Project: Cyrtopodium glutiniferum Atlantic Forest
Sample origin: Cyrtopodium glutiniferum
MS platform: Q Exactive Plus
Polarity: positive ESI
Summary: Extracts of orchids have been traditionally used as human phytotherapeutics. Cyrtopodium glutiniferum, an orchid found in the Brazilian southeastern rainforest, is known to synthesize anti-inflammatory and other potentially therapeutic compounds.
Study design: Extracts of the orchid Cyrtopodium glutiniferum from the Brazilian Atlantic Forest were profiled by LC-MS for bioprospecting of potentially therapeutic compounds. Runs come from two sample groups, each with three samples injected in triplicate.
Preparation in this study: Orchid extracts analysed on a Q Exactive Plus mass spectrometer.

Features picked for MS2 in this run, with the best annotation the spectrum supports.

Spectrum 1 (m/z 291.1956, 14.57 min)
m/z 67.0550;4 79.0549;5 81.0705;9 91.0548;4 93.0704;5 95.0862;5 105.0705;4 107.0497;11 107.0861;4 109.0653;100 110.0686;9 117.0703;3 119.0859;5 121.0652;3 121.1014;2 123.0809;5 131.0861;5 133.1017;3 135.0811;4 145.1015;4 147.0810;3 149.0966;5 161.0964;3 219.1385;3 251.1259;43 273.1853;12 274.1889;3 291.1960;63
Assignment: The ion is C18H27O3+.
Peak assignments: 67.0550 = C5H7+; 79.0549 = C6H7+; 81.0705 = C6H9+; 91.0548 = C7H7+; 93.0704 = C7H9+ (C11H18O3 lost); 95.0862 = C7H11+ (C11H16O3 lost); 105.0705 = C8H9+ (C10H18O3 lost); 107.0497 = C7H7O+ (C11H20O2 lost); 107.0861 = C8H11+ (C10H16O3 lost); 109.0653 = C7H9O+ (C11H18O2 lost); 119.0859 = C9H11+ (C9H16O3 lost); 123.0809 = C8H11O+ (C10H16O2 lost); 131.0861 = C10H11+ (C8H16O3 lost); 145.1015 = C11H13+ (C7H14O3 lost); 149.0966 = C10H13O+ (C8H14O2 lost); 273.1853 = C18H25O2+ (H2O lost); 291.1960 = C18H27O3+ precursor

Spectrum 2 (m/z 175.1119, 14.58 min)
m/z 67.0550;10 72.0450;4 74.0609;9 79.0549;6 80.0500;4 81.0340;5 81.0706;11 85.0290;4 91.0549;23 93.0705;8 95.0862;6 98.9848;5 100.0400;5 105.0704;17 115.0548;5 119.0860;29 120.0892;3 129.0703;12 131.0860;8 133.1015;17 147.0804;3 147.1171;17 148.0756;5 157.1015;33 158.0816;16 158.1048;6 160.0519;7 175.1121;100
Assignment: The ion is C12H15O+. Possibly formed in the source.
Peak assignments: 67.0550 = C5H7+ (C7H8O lost); 79.0549 = C6H7+ (C6H8O lost); 81.0340 = C5H5O+ (C7H10 lost); 81.0706 = C6H9+ (C6H6O lost); 91.0549 = C7H7+ (C5H8O lost); 93.0705 = C7H9+ (C5H6O lost); 95.0862 = C7H11+ (C5H4O lost); 105.0704 = C8H9+ (C4H6O lost); 115.0548 = C9H7+ (C3H8O lost); 119.0860 = C9H11+ (C3H4O lost); 129.0703 = C10H9+ (C2H6O lost); 131.0860 = C10H11+ (C2H4O lost); 133.1015 = C10H13+ (C2H2O lost); 147.0804 = C10H11O+ (C2H4 lost); 147.1171 = C11H15+ (CO lost); 157.1015 = C12H13+ (H2O lost); 175.1121 = C12H15O+ precursor

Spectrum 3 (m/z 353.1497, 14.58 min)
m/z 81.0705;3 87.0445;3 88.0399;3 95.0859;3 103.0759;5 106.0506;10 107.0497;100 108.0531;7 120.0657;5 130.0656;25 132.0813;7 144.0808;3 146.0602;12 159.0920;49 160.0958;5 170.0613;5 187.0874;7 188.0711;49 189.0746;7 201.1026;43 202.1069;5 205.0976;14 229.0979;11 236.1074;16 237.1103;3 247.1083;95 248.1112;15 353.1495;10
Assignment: Likely formula C20H20N2O4 ([M+H]+, ion C20H21N2O4+). Likely class: Carboxylic acids and derivatives.
Peak assignments: 103.0759 = C5H11O2+; 106.0506 = C3H8NO3+; 107.0497 = C7H7O+; 120.0657 = C4H10NO3+; 130.0656 = C9H8N+; 132.0813 = C9H10N+; 146.0602 = C9H8NO+; 159.0920 = C10H11N2+ (C10H10O4 lost); 170.0613 = C11H8NO+ (C9H13NO3 lost); 187.0874 = C11H11N2O+ (C9H10O3 lost); 188.0711 = C11H10NO2+ (C9H11NO2 lost); 201.1026 = C12H13N2O+ (C8H8O3 lost); 205.0976 = C11H13N2O2+ (C9H8O2 lost); 229.0979 = C13H13N2O2+ (C7H8O2 lost); 236.1074 = C16H14NO+ (C4H7NO3 lost); 247.1083 = C13H15N2O3+ (C7H6O lost); 353.1495 = C20H21N2O4+ precursor

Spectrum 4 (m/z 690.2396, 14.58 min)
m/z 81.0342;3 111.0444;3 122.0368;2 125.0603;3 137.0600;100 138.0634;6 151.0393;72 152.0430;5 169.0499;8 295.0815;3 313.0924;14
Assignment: Likely formula C33H36O15 ([M+NH4]+, ion C33H40NO15+). Likely class: Tannins.
Peak assignments: 137.0600 = C8H9O2+; 151.0393 = C8H7O3+; 169.0499 = C8H9O4+; 313.0924 = C14H17O8+

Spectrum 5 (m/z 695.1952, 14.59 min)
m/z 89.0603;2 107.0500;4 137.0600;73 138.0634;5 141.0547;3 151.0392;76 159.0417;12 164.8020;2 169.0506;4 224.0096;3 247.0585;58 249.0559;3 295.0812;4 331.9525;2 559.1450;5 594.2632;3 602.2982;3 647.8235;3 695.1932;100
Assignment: No confident match or formula.

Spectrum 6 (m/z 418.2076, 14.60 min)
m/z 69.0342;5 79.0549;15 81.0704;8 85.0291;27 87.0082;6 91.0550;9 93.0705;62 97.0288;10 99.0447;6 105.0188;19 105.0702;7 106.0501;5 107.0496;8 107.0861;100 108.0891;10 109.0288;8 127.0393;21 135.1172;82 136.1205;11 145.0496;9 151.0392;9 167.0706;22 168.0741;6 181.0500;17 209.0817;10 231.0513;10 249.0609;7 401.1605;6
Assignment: Likely formula C19H28O9 ([M+NH4]+, ion C19H32NO9+). Likely class: Prenol lipids.
Peak assignments: 69.0342 = C4H5O+; 79.0549 = C6H7+; 81.0704 = C6H9+; 85.0291 = C4H5O2+; 87.0082 = C3H3O3+; 91.0550 = C7H7+; 93.0705 = C7H9+; 97.0288 = C5H5O2+; 99.0447 = C5H7O2+; 105.0188 = C3H5O4+; 105.0702 = C8H9+; 107.0496 = C7H7O+; 107.0861 = C8H11+; 109.0288 = C6H5O2+; 127.0393 = C6H7O3+; 135.1172 = C10H15+; 145.0496 = C6H9O4+; 151.0392 = C8H7O3+; 167.0706 = C9H11O3+; 181.0500 = C9H9O4+; 209.0817 = C11H13O4+; 231.0513 = C9H11O7+ (C10H21NO2 lost); 249.0609 = C9H13O8+ (C10H19NO lost)

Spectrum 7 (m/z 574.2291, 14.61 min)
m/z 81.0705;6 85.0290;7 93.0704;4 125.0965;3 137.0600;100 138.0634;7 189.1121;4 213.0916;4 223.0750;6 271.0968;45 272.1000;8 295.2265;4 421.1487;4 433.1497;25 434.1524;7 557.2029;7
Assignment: Likely formula C29H32O11 ([M+NH4]+, ion C29H36NO11+).
Peak assignments: 81.0705 = C6H9+; 85.0290 = C4H5O2+; 93.0704 = C7H9+; 137.0600 = C8H9O2+; 213.0916 = C14H13O2+; 271.0968 = C16H15O4+; 557.2029 = C29H33O11+ (NH3 lost)

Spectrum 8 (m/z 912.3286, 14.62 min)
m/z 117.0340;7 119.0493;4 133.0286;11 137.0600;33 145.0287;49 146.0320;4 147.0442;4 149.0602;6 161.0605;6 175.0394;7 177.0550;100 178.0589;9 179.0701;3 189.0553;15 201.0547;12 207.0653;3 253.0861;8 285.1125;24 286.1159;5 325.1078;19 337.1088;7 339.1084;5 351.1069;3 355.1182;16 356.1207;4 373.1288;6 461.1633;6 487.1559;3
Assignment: Likely formula C45H50O19 ([M+NH4]+, ion C45H54NO19+).
Peak assignments: 117.0340 = C8H5O+; 119.0493 = C8H7O+; 133.0286 = C8H5O2+; 137.0600 = C8H9O2+; 145.0287 = C9H5O2+; 147.0442 = C9H7O2+; 149.0602 = C9H9O2+; 161.0605 = C10H9O2+; 175.0394 = C10H7O3+; 177.0550 = C10H9O3+; 189.0553 = C11H9O3+; 201.0547 = C12H9O3+; 253.0861 = C16H13O3+; 285.1125 = C17H17O4+; 325.1078 = C19H17O5+; 337.1088 = C20H17O5+; 339.1084 = C16H19O8+; 355.1182 = C20H19O6+; 373.1288 = C20H21O7+

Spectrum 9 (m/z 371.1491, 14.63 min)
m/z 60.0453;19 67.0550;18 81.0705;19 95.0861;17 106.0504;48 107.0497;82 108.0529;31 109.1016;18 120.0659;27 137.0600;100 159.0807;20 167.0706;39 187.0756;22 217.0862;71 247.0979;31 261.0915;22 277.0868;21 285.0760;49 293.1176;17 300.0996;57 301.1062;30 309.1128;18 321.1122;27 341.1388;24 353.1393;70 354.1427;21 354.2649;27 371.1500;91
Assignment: The ion is C21H23O6+.
Peak assignments: 67.0550 = C5H7+; 81.0705 = C6H9+; 95.0861 = C7H11+; 107.0497 = C7H7O+; 109.1016 = C8H13+; 137.0600 = C8H9O2+; 159.0807 = C11H11O+; 167.0706 = C9H11O3+; 187.0756 = C12H11O2+ (C9H12O4 lost); 217.0862 = C13H13O3+ (C8H10O3 lost); 247.0979 = C14H15O4+ (C7H8O2 lost); 261.0915 = C18H13O2+ (C3H10O4 lost); 277.0868 = C18H13O3+ (C3H10O3 lost); 285.0760 = C16H13O5+ (C5H10O lost); 293.1176 = C19H17O3+ (C2H6O3 lost); 300.0996 = C17H16O5+•; 309.1128 = C19H17O4+ (C2H6O2 lost); 341.1388 = C20H21O5+ (CH2O lost); 353.1393 = C21H21O5+ (H2O lost); 371.1500 = C21H23O6+ precursor

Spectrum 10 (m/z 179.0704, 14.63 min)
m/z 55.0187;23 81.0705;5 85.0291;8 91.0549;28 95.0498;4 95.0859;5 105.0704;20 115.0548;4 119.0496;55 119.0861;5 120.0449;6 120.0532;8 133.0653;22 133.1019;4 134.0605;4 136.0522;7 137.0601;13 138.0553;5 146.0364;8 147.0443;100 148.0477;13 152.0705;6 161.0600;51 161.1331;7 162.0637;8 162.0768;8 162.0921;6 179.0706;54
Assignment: Level 3: C10H10O3 | [M+H]+ | Coniferyl aldehyde or isomer | COc1cc(C=CC=O)ccc1O.
Peak assignments: 55.0187 = C3H3O+ (C7H8O2 lost); 85.0291 = C4H5O2+ (C6H6O lost); 91.0549 = C7H7+ (C3H4O3 lost); 95.0498 = C6H7O+ (C4H4O2 lost); 95.0859 = C7H11+ (C3O3 lost); 105.0704 = C8H9+ (C2H2O3 lost); 115.0548 = C9H7+ (CH2O2 + H2O lost); 119.0496 = C8H7O+ (C2H4O2 lost); 133.0653 = C9H9O+ (CH2O2 lost); 137.0601 = C8H9O2+ (C2H2O lost); 147.0443 = C9H7O2+ (CH4O lost); 161.0600 = C10H9O2+ (H2O lost); 179.0706 = C10H11O3+ precursor

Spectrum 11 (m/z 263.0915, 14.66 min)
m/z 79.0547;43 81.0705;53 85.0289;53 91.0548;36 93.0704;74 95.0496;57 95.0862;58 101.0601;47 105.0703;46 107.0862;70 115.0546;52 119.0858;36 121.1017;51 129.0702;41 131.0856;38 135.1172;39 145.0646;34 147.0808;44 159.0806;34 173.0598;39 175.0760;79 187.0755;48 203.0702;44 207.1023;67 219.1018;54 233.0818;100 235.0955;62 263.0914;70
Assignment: The ion is C14H15O5+.
Peak assignments: 79.0547 = C6H7+ (C8H8O5 lost); 81.0705 = C6H9+ (C8H6O5 lost); 85.0289 = C4H5O2+ (C10H10O3 lost); 91.0548 = C7H7+ (C7H8O5 lost); 93.0704 = C7H9+ (C7H6O5 lost); 95.0496 = C6H7O+ (C8H8O4 lost); 95.0862 = C7H11+ (C7H4O5 lost); 101.0601 = C5H9O2+ (C9H6O3 lost); 105.0703 = C8H9+ (C6H6O5 lost); 107.0862 = C8H11+ (C6H4O5 lost); 115.0546 = C9H7+ (C5H8O5 lost); 119.0858 = C9H11+ (C5H4O5 lost); 129.0702 = C10H9+ (C4H6O5 lost); 131.0856 = C10H11+ (C4H4O5 lost); 145.0646 = C10H9O+ (C4H6O4 lost); 147.0808 = C10H11O+ (C4H4O4 lost); 159.0806 = C11H11O+ (C3H4O4 lost); 173.0598 = C11H9O2+ (C3H6O3 lost); 175.0760 = C11H11O2+ (C3H4O3 lost); 187.0755 = C12H11O2+ (C2H4O3 lost); 203.0702 = C12H11O3+ (C2H4O2 lost); 207.1023 = C12H15O3+ (C2O2 lost); 219.1018 = C13H15O3+ (CO2 lost); 233.0818 = C13H13O4+ (CH2O lost); 263.0914 = C14H15O5+ precursor

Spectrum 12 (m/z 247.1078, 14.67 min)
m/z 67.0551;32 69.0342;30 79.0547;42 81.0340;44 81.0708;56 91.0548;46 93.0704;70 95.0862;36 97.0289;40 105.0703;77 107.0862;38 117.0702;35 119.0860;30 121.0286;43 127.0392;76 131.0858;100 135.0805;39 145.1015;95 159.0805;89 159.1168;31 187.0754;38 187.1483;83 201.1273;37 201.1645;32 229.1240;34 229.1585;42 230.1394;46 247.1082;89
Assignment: The ion is C13H15N2O3+.
Ranked candidates for C13H14N2O3 [M+H]+: 5-ethyl-5-(4-methylphenyl)-1,3-diazinane-2,4,6-trione, CCC1(c2ccc(C)cc2)C(=O)NC(=O)NC1=O, p=0.13; 5-benzyl-5-ethyl-1,3-diazinane-2,4,6-trione, CCC1(Cc2ccccc2)C(=O)NC(=O)NC1=O, p=0.06; none of these, p=0.81
Peak assignments: 67.0551 = C5H7+ (C8H8N2O3 lost); 69.0342 = C4H5O+ (C9H10N2O2 lost); 79.0547 = C6H7+ (C7H8N2O3 lost); 81.0340 = C5H5O+ (C8H10N2O2 lost); 81.0708 = C6H9+ (C7H6N2O3 lost); 91.0548 = C7H7+ (C6H8N2O3 lost); 93.0704 = C7H9+ (C6H6N2O3 lost); 95.0862 = C7H11+ (C6H4N2O3 lost); 97.0289 = C5H5O2+ (C8H10N2O lost); 105.0703 = C8H9+ (C5H6N2O3 lost); 107.0862 = C8H11+ (C5H4N2O3 lost); 117.0702 = C9H9+ (C4H6N2O3 lost); 119.0860 = C9H11+ (C4H4N2O3 lost); 121.0286 = C7H5O2+ (C6H10N2O lost); 127.0392 = C6H7O3+ (C7H8N2 lost); 131.0858 = C10H11+ (C3H4N2O3 lost); 135.0805 = C9H11O+ (C4H4N2O2 lost); 145.1015 = C11H13+ (C2H2N2O3 lost); 159.0805 = C11H11O+ (C2H4N2O2 lost); 159.1168 = C12H15+ (CN2O3 lost); 187.0754 = C12H11O2+ (CH4N2O lost); 247.1082 = C13H15N2O3+ precursor

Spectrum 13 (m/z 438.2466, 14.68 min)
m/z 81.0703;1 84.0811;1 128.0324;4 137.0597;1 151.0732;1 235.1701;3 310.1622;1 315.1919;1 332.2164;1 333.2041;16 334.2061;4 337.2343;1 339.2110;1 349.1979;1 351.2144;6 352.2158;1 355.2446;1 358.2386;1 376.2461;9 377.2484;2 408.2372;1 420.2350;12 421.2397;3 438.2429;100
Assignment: Not annotated.

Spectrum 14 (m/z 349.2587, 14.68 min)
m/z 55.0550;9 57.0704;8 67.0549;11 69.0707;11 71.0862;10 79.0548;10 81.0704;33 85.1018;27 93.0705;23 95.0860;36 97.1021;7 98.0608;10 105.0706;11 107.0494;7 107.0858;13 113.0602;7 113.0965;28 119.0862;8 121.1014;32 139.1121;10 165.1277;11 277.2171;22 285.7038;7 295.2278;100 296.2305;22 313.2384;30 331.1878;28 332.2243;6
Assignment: Likely formula C18H36O6 ([M+H]+, ion C18H37O6+).
Peak assignments: 55.0550 = C4H7+; 57.0704 = C4H9+; 67.0549 = C5H7+; 69.0707 = C5H9+; 71.0862 = C5H11+; 79.0548 = C6H7+; 81.0704 = C6H9+; 85.1018 = C6H13+; 93.0705 = C7H9+; 95.0860 = C7H11+; 97.1021 = C7H13+; 105.0706 = C8H9+; 107.0494 = C7H7O+; 107.0858 = C8H11+; 113.0602 = C6H9O2+; 113.0965 = C7H13O+; 119.0862 = C9H11+; 121.1014 = C9H13+; 139.1121 = C9H15O+; 165.1277 = C11H17O+ (C7H20O5 lost); 277.2171 = C18H29O2+ (H8O4 lost); 295.2278 = C18H31O3+ (3 H2O lost); 313.2384 = C18H33O4+ (2 H2O lost)

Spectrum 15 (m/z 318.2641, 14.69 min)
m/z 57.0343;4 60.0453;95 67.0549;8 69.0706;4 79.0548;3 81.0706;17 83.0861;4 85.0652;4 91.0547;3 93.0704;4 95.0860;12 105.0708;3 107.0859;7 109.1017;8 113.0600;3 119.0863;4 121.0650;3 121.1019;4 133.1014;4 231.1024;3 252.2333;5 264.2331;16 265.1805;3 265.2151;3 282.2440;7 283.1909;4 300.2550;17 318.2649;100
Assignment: Likely formula C17H35NO4 ([M+H]+, ion C17H36NO4+).
Peak assignments: 57.0343 = C3H5O+; 60.0453 = C2H6NO+; 67.0549 = C5H7+; 69.0706 = C5H9+; 81.0706 = C6H9+; 83.0861 = C6H11+; 85.0652 = C5H9O+; 93.0704 = C7H9+; 95.0860 = C7H11+; 107.0859 = C8H11+; 109.1017 = C8H13+; 119.0863 = C9H11+ (C8H25NO4 lost); 121.1019 = C9H13+ (C8H23NO4 lost); 252.2333 = C16H30NO+ (CH6O3 lost); 264.2331 = C17H30NO+ (3 H2O lost); 282.2440 = C17H32NO2+ (2 H2O lost); 300.2550 = C17H34NO3+ (H2O lost); 318.2649 = C17H36NO4+ precursor

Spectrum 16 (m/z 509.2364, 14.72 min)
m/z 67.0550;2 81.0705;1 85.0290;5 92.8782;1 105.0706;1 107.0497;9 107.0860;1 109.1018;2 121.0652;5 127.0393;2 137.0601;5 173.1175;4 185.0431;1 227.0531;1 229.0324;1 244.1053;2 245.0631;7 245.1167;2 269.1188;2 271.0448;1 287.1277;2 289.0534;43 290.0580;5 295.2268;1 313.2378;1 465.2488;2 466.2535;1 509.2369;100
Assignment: Likely formula C24H38O10 ([M+Na]+, ion C24H38NaO10+).
Peak assignments: 67.0550 = C5H7+; 85.0290 = C4H5O2+; 107.0497 = C7H7O+; 109.1018 = C8H13+; 121.0652 = C8H9O+; 127.0393 = C6H7O3+; 137.0601 = C8H9O2+; 173.1175 = C9H17O3+; 245.1167 = C13H18NaO3+; 269.1188 = C17H17O3+; 289.0534 = C9H14NaO9+; 465.2488 = C23H38NaO8+ (CO2 lost); 509.2369 = C24H38NaO10+ precursor

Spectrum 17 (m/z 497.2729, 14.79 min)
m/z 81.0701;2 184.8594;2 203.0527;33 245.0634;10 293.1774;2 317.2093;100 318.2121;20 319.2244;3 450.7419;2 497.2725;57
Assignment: Likely formula C24H42O9 ([M+Na]+, ion C24H42NaO9+).
Peak assignments: 203.0527 = C6H12NaO6+; 245.0634 = C8H14NaO7+; 317.2093 = C18H30NaO3+ (C6H12O6 lost); 497.2725 = C24H42NaO9+ precursor

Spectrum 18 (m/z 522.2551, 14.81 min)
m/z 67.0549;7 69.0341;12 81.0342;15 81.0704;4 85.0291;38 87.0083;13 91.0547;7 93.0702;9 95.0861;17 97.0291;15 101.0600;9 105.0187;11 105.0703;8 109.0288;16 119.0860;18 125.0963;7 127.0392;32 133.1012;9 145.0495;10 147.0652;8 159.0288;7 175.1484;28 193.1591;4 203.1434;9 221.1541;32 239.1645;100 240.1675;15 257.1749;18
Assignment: Likely formula C23H36O12 ([M+NH4]+, ion C23H40NO12+).
Peak assignments: 67.0549 = C5H7+; 69.0341 = C4H5O+; 81.0342 = C5H5O+; 81.0704 = C6H9+; 85.0291 = C4H5O2+; 87.0083 = C3H3O3+; 91.0547 = C7H7+; 93.0702 = C7H9+; 95.0861 = C7H11+; 97.0291 = C5H5O2+; 101.0600 = C5H9O2+; 105.0187 = C3H5O4+; 105.0703 = C8H9+; 109.0288 = C6H5O2+; 119.0860 = C9H11+; 125.0963 = C8H13O+; 127.0392 = C6H7O3+; 133.1012 = C10H13+; 145.0495 = C6H9O4+; 147.0652 = C6H11O4+; 159.0288 = C6H7O5+; 175.1484 = C13H19+; 193.1591 = C13H21O+; 203.1434 = C14H19O+; 221.1541 = C14H21O2+; 239.1645 = C14H23O3+; 257.1749 = C14H25O4+

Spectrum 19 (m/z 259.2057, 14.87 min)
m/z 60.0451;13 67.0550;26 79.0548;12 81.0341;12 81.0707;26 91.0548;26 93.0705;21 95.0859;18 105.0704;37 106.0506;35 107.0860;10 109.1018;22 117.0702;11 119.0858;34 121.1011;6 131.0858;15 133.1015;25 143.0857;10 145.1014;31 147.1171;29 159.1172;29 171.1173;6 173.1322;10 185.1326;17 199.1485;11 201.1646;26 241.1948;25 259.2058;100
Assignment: The ion is C18H27O+.
Peak assignments: 67.0550 = C5H7+ (C13H20O lost); 79.0548 = C6H7+ (C12H20O lost); 81.0341 = C5H5O+ (C13H22 lost); 81.0707 = C6H9+ (C12H18O lost); 91.0548 = C7H7+ (C11H20O lost); 93.0705 = C7H9+ (C11H18O lost); 95.0859 = C7H11+ (C11H16O lost); 105.0704 = C8H9+ (C10H18O lost); 107.0860 = C8H11+ (C10H16O lost); 109.1018 = C8H13+ (C10H14O lost); 117.0702 = C9H9+ (C9H18O lost); 119.0858 = C9H11+ (C9H16O lost); 121.1011 = C9H13+ (C9H14O lost); 131.0858 = C10H11+ (C8H16O lost); 133.1015 = C10H13+ (C8H14O lost); 143.0857 = C11H11+ (C7H16O lost); 145.1014 = C11H13+ (C7H14O lost); 147.1171 = C11H15+ (C7H12O lost); 159.1172 = C12H15+ (C6H12O lost); 171.1173 = C13H15+ (C5H12O lost); 185.1326 = C14H17+ (C4H10O lost); 199.1485 = C15H19+ (C3H8O lost); 201.1646 = C15H21+ (C3H6O lost); 259.2058 = C18H27O+ precursor

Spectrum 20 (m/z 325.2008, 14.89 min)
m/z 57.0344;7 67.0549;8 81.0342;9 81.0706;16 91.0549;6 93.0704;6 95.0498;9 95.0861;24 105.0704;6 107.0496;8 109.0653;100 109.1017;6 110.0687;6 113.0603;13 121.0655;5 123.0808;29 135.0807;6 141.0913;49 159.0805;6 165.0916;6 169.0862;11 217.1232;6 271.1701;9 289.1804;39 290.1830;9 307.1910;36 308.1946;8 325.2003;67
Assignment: Unknown.

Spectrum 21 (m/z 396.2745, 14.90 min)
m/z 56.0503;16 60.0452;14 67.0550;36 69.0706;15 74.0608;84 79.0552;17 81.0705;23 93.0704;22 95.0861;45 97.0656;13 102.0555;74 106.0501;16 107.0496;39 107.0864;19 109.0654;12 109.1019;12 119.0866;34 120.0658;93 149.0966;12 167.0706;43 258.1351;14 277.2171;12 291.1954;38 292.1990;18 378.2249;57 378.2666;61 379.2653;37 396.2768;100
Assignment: The ion is C22H38NO5+. Likely class: Carboxylic acids and derivatives.
Peak assignments: 56.0503 = C3H6N+; 60.0452 = C2H6NO+; 67.0550 = C5H7+; 69.0706 = C5H9+; 74.0608 = C3H8NO+; 79.0552 = C6H7+; 81.0705 = C6H9+; 93.0704 = C7H9+; 95.0861 = C7H11+; 97.0656 = C6H9O+; 102.0555 = C4H8NO2+; 106.0501 = C3H8NO3+; 107.0496 = C7H7O+; 107.0864 = C8H11+; 109.0654 = C7H9O+; 109.1019 = C8H13+; 119.0866 = C9H11+; 120.0658 = C4H10NO3+; 149.0966 = C10H13O+; 167.0706 = C9H11O3+; 258.1351 = C12H20NO5+ (C10H18 lost); 277.2171 = C18H29O2+ (C4H9NO3 lost); 378.2666 = C22H36NO4+ (H2O lost); 396.2768 = C22H38NO5+ precursor

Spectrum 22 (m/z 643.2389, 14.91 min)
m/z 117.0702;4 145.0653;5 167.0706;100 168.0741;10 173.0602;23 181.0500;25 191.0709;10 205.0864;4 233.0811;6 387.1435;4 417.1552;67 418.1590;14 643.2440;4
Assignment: Likely formula C33H38O13 ([M+H]+, ion C33H39O13+). Likely class: Furanoid lignans.
Peak assignments: 145.0653 = C10H9O+; 167.0706 = C9H11O3+; 173.0602 = C11H9O2+; 181.0500 = C9H9O4+; 191.0709 = C11H11O3+; 205.0864 = C12H13O3+; 233.0811 = C13H13O4+; 417.1552 = C22H25O8+; 643.2440 = C33H39O13+ precursor
